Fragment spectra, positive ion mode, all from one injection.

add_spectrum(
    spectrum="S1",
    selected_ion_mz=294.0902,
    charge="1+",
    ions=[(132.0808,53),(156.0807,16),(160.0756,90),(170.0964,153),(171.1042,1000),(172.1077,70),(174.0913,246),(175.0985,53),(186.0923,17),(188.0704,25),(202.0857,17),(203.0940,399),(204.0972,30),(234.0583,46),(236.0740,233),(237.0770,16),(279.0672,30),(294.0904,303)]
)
Ion C13H16N3O3S+, likely [M+H]+ of C13H15N3O3S; structure open. Likely class: Naphthalenes. (p = 0.98). Elutes at 28.6 min.
Ranked candidates for C13H15N3O3S [M+H]+: CN(C)c1cccc2c(S(=O)(=O)NNC=O)cccc12 (in silico): 0.13; other: 0.87
Annotated peaks: 294.0904 C13H16N3O3S+ (precursor); 234.0583 C12H12NO2S+; 160.0756 C10H10NO+; 132.0808 C9H10N+

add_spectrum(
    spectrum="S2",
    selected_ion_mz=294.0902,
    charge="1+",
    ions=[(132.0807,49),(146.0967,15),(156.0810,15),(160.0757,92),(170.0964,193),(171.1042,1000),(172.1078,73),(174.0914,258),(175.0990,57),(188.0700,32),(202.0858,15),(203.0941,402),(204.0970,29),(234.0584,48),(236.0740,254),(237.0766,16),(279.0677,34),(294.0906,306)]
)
Ion C13H16N3O3S+, likely [M+H]+ of C13H15N3O3S; structure open. Likely class: Naphthalenes. (p = 0.98). Elutes at 28.6 min.
Ranked candidates for C13H15N3O3S [M+H]+: CN(C)c1cccc2c(S(=O)(=O)NNC=O)cccc12 (in silico): 0.13; other: 0.87
Annotated peaks: 294.0906 C13H16N3O3S+ (precursor); 234.0584 C12H12NO2S+; 160.0757 C10H10NO+; 132.0807 C9H10N+

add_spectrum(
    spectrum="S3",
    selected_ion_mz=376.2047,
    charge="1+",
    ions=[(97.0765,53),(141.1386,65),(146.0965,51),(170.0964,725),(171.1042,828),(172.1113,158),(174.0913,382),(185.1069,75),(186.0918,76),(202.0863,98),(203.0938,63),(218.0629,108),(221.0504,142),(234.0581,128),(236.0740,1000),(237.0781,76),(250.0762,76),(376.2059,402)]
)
Ion C20H30N3O2S+, likely [M+H]+ of C20H29N3O2S; structure open. Likely class: Naphthalenes. (p = 0.98). Elutes at 28.6 min.
Annotated peaks: 376.2059 C20H30N3O2S+ (precursor); 234.0581 C12H12NO2S+; 218.0629 C12H12NOS+; 202.0863 C12H12NO2+; 186.0918 C12H12NO+; 185.1069 C12H13N2+; 172.1113 C12H14N+; 146.0965 C10H12N+; 141.1386 C8H17N2+; 97.0765 C5H9N2+

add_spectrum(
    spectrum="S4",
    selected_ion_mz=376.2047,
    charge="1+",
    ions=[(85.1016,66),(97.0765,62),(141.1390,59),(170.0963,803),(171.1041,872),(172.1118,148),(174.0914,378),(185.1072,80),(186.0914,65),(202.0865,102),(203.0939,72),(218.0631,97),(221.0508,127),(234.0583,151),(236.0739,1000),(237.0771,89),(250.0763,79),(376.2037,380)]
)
Ion C20H30N3O2S+, likely [M+H]+ of C20H29N3O2S; structure open. Likely class: Naphthalenes. (p = 0.98). Elutes at 28.6 min.
Annotated peaks: 376.2037 C20H30N3O2S+ (precursor); 234.0583 C12H12NO2S+; 218.0631 C12H12NOS+; 202.0865 C12H12NO2+; 186.0914 C12H12NO+; 185.1072 C12H13N2+; 172.1118 C12H14N+; 141.1390 C8H17N2+; 97.0765 C5H9N2+; 85.1016 C6H13+

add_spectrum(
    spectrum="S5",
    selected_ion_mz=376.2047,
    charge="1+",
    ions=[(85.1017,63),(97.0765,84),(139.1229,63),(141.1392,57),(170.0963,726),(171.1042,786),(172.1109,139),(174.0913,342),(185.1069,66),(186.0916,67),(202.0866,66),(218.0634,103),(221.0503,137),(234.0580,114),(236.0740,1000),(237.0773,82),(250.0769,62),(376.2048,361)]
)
Ion C20H30N3O2S+, likely [M+H]+ of C20H29N3O2S; structure open. Likely class: Naphthalenes. (p = 0.98). Elutes at 28.6 min.
Annotated peaks: 376.2048 C20H30N3O2S+ (precursor); 234.0580 C12H12NO2S+; 218.0634 C12H12NOS+; 202.0866 C12H12NO2+; 186.0916 C12H12NO+; 185.1069 C12H13N2+; 172.1109 C12H14N+; 141.1392 C8H17N2+; 139.1229 C8H15N2+; 97.0765 C5H9N2+; 85.1017 C6H13+

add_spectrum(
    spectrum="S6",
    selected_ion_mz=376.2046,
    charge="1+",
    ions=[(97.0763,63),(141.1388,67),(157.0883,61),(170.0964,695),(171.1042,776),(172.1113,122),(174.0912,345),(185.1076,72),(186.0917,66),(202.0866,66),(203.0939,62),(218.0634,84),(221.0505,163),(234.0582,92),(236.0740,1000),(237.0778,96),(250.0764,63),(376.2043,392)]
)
Ion C20H30N3O2S+, likely [M+H]+ of C20H29N3O2S; structure open. Likely class: Naphthalenes. (p = 0.98). Elutes at 28.6 min.
Annotated peaks: 376.2043 C20H30N3O2S+ (precursor); 234.0582 C12H12NO2S+; 218.0634 C12H12NOS+; 202.0866 C12H12NO2+; 186.0917 C12H12NO+; 185.1076 C12H13N2+; 172.1113 C12H14N+; 141.1388 C8H17N2+; 97.0763 C5H9N2+

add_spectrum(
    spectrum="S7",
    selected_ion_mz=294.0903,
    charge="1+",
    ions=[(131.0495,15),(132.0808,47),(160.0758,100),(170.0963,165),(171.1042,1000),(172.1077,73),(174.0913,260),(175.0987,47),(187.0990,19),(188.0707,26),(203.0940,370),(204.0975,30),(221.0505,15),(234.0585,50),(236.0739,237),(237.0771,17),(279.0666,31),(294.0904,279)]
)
Ion C13H16N3O3S+, likely [M+H]+ of C13H15N3O3S; structure open. Likely class: Naphthalenes. (p = 0.98). Elutes at 28.6 min.
Ranked candidates for C13H15N3O3S [M+H]+: CN(C)c1cccc2c(S(=O)(=O)NNC=O)cccc12 (in silico): 0.13; other: 0.87
Annotated peaks: 294.0904 C13H16N3O3S+ (precursor); 234.0585 C12H12NO2S+; 160.0758 C10H10NO+; 132.0808 C9H10N+

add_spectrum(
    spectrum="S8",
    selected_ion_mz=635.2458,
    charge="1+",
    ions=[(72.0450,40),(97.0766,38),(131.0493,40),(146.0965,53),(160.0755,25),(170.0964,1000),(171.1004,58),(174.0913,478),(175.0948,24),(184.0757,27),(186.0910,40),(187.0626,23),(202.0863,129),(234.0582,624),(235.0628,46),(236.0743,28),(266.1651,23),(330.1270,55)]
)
Unknown. Elutes at 28.6 min.

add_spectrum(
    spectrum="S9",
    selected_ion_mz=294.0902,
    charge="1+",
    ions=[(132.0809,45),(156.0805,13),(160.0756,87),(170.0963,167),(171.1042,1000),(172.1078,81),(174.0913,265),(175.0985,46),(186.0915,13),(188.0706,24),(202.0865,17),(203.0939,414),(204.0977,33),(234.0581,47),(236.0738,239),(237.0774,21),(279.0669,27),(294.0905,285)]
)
Ion C13H16N3O3S+, likely [M+H]+ of C13H15N3O3S; structure open. Likely class: Naphthalenes. (p = 0.98). Elutes at 28.6 min.
Ranked candidates for C13H15N3O3S [M+H]+: CN(C)c1cccc2c(S(=O)(=O)NNC=O)cccc12 (in silico): 0.13; other: 0.87
Annotated peaks: 294.0905 C13H16N3O3S+ (precursor); 234.0581 C12H12NO2S+; 160.0756 C10H10NO+; 132.0809 C9H10N+

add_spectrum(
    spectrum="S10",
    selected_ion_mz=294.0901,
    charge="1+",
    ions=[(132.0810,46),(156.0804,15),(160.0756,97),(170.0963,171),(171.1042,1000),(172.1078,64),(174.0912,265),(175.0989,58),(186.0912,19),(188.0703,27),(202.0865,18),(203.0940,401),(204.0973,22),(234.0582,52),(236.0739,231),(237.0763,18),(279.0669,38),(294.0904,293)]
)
Ion C13H16N3O3S+, likely [M+H]+ of C13H15N3O3S; structure open. Likely class: Naphthalenes. (p = 0.98). Elutes at 28.6 min.
Ranked candidates for C13H15N3O3S [M+H]+: CN(C)c1cccc2c(S(=O)(=O)NNC=O)cccc12 (in silico): 0.13; other: 0.87
Annotated peaks: 294.0904 C13H16N3O3S+ (precursor); 234.0582 C12H12NO2S+; 160.0756 C10H10NO+; 132.0810 C9H10N+

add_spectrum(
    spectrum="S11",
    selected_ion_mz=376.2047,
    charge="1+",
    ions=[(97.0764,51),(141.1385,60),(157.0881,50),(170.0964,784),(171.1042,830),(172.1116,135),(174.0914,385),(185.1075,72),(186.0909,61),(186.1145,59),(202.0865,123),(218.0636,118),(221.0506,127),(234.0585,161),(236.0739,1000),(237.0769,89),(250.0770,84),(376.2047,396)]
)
Ion C20H30N3O2S+, likely [M+H]+ of C20H29N3O2S; structure open. Likely class: Naphthalenes. (p = 0.98). Elutes at 28.6 min.
Annotated peaks: 376.2047 C20H30N3O2S+ (precursor); 234.0585 C12H12NO2S+; 218.0636 C12H12NOS+; 202.0865 C12H12NO2+; 186.0909 C12H12NO+; 185.1075 C12H13N2+; 172.1116 C12H14N+; 141.1385 C8H17N2+; 97.0764 C5H9N2+

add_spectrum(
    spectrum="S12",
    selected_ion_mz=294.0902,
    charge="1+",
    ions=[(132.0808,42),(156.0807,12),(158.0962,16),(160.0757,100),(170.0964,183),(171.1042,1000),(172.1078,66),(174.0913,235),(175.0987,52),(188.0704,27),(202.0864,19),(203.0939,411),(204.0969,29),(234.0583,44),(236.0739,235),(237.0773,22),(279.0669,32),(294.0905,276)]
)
Ion C13H16N3O3S+, likely [M+H]+ of C13H15N3O3S; structure open. Likely class: Naphthalenes. (p = 0.98). Elutes at 28.6 min.
Ranked candidates for C13H15N3O3S [M+H]+: CN(C)c1cccc2c(S(=O)(=O)NNC=O)cccc12 (in silico): 0.13; other: 0.87
Annotated peaks: 294.0905 C13H16N3O3S+ (precursor); 234.0583 C12H12NO2S+; 160.0757 C10H10NO+; 132.0808 C9H10N+

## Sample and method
Source given for the study: environmental samples
This injection: method: carbonyl derivatization; material: fracking fluid
Study: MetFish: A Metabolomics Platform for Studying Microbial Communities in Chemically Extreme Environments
